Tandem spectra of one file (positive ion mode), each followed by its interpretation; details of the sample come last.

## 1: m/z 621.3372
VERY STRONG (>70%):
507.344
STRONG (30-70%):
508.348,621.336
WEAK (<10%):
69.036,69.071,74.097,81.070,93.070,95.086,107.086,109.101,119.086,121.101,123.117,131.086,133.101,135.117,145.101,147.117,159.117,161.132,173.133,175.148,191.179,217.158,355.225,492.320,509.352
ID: No confident match or formula. Observed at 10.1 min.

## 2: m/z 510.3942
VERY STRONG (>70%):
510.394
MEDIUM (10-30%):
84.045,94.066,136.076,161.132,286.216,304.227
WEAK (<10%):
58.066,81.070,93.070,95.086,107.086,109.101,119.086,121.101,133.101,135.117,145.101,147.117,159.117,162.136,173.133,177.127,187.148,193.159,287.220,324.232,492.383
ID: Tentative composition C33H52NO3+. Observed at 10.1 min.
Fragment ions: 58.066: C3H8N+; 81.070: C6H9+; 84.045: C4H6NO+; 93.070: C7H9+; 94.066: C6H8N+; 95.086: C7H11+; 107.086: C8H11+; 109.101: C8H13+; 119.086: C9H11+; 136.076: C8H10NO+; 177.127: C12H17O+; 187.148: C14H19+; 193.159: C13H21O+; 286.216: C19H28NO+; 304.227: C19H30NO2+; 324.232: C22H30NO+ loss of C11H22O2; 492.383: C33H50NO2+ loss of H2O; 510.394: precursor

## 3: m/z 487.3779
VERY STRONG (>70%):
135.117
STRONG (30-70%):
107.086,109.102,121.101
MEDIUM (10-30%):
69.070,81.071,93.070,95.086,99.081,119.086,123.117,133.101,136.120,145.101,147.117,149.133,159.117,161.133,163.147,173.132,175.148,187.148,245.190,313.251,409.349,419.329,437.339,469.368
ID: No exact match. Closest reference: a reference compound, CC(=O)OC(C)(C)C1CCC(C)(C2CCC3(C)C2CCC2C4(C)CCC(O)C(C)(C)C4CCC23C)O1 ([M+H]+ 503.4095), shifted by -16.0313 (-CH4). Ion C31H51O4+, neutral C31H50O4. Treat the relationship as a lead only. Observed at 10.2 min.
Fragment ions: 69.070: C5H9+; 81.071: C6H9+; 93.070: C7H9+; 95.086: C7H11+; 99.081: C6H11O+; 107.086: C8H11+; 109.102: C8H13+; 119.086: C9H11+; 163.147: C12H19+; 175.148: C13H19+; 187.148: C14H19+; 469.368: C31H49O3+ loss of H2O

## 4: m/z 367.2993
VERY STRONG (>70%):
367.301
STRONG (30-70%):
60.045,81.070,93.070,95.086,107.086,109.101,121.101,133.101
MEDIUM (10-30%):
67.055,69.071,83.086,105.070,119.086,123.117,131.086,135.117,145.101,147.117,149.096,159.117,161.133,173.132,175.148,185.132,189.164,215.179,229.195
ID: Ion formula C26H39O+; adduct and structure open. Observed at 10.2 min.
Fragment ions: 67.055: C5H7+; 69.071: C5H9+; 81.070: C6H9+; 83.086: C6H11+; 93.070: C7H9+; 95.086: C7H11+; 105.070: C8H9+; 107.086: C8H11+; 109.101: C8H13+; 119.086: C9H11+; 149.096: C10H13O+; 175.148: C13H19+ loss of C13H20O; 189.164: C14H21+ loss of C12H18O; 215.179: C16H23+ loss of C10H16O; 229.195: C17H25+ loss of C9H14O; 367.301: precursor

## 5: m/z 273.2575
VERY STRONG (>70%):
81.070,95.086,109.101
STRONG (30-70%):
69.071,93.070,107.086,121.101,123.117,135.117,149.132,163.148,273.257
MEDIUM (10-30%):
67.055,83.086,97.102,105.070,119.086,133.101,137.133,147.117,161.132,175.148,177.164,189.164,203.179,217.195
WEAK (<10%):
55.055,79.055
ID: Ion formula C20H33+; adduct and structure open. Observed at 10.2 min.
Fragment ions: 55.055: C4H7+; 67.055: C5H7+; 69.071: C5H9+; 79.055: C6H7+ loss of C14H26; 81.070: C6H9+ loss of C14H24; 83.086: C6H11+ loss of C14H22; 93.070: C7H9+ loss of C13H24; 95.086: C7H11+ loss of C13H22; 97.102: C7H13+ loss of C13H20; 105.070: C8H9+ loss of C12H24; 107.086: C8H11+ loss of C12H22; 109.101: C8H13+ loss of C12H20; 119.086: C9H11+ loss of C11H22; 137.133: C10H17+ loss of C10H16; 163.148: C12H19+ loss of C8H14; 175.148: C13H19+ loss of C7H14; 177.164: C13H21+ loss of C7H12; 189.164: C14H21+ loss of C6H12; 203.179: C15H23+ loss of C5H10; 217.195: C16H25+ loss of C4H8; 273.257: precursor

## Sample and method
Source given for the study: environmental samples
Acquired on: Q Exactive HF
Preparation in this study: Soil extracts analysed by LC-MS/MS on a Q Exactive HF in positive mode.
Study design: Non-targeted LC-MS/MS profiling of the soil metabolome from a forest, sampled. The runs are soil samples with blanks and pooled QC; no treatment groups are defined.
Sample: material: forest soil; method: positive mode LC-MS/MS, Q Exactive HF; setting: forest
Project: Tuebingen Forest Soil Meta-Metabolome
Keywords: Soil, Meta-Metabolome
